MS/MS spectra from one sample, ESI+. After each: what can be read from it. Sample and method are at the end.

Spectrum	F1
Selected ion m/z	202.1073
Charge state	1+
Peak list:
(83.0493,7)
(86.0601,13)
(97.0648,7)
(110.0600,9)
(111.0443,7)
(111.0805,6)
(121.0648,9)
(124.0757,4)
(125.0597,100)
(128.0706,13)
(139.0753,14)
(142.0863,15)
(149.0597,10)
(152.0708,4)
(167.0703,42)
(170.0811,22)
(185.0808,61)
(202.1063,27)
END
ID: Composition C9H16NO4+; not identified further. Confidence 1.00. RT 2.6 min.

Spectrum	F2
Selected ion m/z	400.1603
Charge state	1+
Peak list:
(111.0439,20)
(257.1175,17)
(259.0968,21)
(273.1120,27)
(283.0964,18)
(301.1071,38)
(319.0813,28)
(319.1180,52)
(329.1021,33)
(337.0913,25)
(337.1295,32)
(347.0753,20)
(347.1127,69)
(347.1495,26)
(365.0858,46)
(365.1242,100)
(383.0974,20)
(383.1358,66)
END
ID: Likely formula C18H22O9 ([M+NH4]+, ion C18H26NO9+). Confidence 0.98. RT 2.6 min.

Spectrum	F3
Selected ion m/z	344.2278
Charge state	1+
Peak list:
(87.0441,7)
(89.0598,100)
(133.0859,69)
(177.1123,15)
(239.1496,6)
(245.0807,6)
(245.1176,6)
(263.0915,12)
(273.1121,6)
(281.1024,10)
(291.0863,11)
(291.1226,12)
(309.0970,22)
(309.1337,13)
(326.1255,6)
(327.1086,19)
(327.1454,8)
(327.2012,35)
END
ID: [M+NH4]+ of C14H30O8: heptaethylene glycol, OCCOCCOCCOCCOCCOCCOCCO, or an isomer much like it. Confidence 0.90. RT 2.7 min.
Chance of each structure for C14H30O8 [M+NH4]+: heptaethylene glycol, OCCOCCOCCOCCOCCOCCOCCO 15%; not listed 85%

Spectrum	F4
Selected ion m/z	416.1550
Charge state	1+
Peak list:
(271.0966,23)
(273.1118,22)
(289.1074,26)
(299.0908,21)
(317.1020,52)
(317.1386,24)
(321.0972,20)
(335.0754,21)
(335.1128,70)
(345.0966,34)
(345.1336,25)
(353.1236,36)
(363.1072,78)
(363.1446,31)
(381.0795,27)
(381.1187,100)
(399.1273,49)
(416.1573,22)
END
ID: Likely formula C18H22O10 ([M+NH4]+, ion C18H26NO10+). Confidence 0.97. RT 2.6 min.

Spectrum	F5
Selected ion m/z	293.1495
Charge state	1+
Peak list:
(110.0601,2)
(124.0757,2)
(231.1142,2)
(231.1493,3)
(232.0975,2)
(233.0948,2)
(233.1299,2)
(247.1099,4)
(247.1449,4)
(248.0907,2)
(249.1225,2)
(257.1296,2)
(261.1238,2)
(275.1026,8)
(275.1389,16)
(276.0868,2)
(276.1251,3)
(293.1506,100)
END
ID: Composition C15H21N2O4+; not identified further. Confidence 1.00. RT 2.7 min.

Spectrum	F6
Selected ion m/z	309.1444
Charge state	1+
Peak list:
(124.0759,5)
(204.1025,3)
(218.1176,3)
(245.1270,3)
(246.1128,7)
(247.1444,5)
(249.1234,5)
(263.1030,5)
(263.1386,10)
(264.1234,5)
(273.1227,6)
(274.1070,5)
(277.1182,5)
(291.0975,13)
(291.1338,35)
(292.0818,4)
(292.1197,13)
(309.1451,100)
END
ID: Composition C15H21N2O5+; not identified further. Confidence 0.99. RT 2.6 min.

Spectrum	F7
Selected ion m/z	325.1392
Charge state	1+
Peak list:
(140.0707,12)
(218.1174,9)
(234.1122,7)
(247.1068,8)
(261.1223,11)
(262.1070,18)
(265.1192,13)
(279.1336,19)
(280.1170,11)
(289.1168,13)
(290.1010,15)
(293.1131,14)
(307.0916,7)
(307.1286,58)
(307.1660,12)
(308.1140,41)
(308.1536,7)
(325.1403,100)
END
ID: Composition C15H21N2O6+; not identified further. Confidence 0.99. RT 2.6 min.

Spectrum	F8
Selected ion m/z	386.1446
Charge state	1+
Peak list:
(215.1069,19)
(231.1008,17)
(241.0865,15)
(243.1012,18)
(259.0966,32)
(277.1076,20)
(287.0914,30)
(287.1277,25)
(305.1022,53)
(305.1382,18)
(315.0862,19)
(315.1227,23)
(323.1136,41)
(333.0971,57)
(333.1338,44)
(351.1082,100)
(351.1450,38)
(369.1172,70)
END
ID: Composition C17H24NO9+; not identified further. Confidence 1.00. RT 2.6 min.

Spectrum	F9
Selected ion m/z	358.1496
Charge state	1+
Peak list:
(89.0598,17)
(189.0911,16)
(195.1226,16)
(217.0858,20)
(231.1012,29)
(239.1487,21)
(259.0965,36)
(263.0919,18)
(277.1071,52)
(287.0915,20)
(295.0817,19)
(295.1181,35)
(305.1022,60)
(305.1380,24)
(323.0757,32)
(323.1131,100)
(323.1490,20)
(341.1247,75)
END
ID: Likely formula C16H20O8 ([M+NH4]+, ion C16H24NO8+). Confidence 0.98. RT 2.7 min.

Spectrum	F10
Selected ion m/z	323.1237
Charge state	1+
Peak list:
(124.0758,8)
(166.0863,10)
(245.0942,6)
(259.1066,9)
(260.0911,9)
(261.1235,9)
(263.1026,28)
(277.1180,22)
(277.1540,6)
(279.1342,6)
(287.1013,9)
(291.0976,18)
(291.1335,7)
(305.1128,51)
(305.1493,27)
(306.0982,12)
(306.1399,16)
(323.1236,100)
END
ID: Composition C15H19N2O6+; not identified further. Confidence 0.99. RT 2.6 min.

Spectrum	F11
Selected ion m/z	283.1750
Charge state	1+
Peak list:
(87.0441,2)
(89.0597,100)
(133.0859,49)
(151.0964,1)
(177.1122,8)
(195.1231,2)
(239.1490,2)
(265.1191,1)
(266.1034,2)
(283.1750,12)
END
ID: Putatively Hexaethylene glycol (C12H26O7, [M+H]+): OCCOCCOCCOCCOCCOCCO. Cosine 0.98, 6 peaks. RT 2.6 min.

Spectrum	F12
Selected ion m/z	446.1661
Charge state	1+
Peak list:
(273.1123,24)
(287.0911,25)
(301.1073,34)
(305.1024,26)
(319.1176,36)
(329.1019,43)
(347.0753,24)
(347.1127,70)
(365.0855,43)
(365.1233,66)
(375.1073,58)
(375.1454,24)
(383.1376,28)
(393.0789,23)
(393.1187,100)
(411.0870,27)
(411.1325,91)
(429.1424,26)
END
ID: Likely formula C19H24O11 ([M+NH4]+, ion C19H28NO11+). Confidence 0.97. RT 2.6 min.

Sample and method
Source given for the study: Ocean Environmental Samples
MS platform: Q Exactive
Method: Q Exactive LC-MS
Dataset: 220420 PlumesBlooms EnvMetabOrbi
Keywords: Ocean
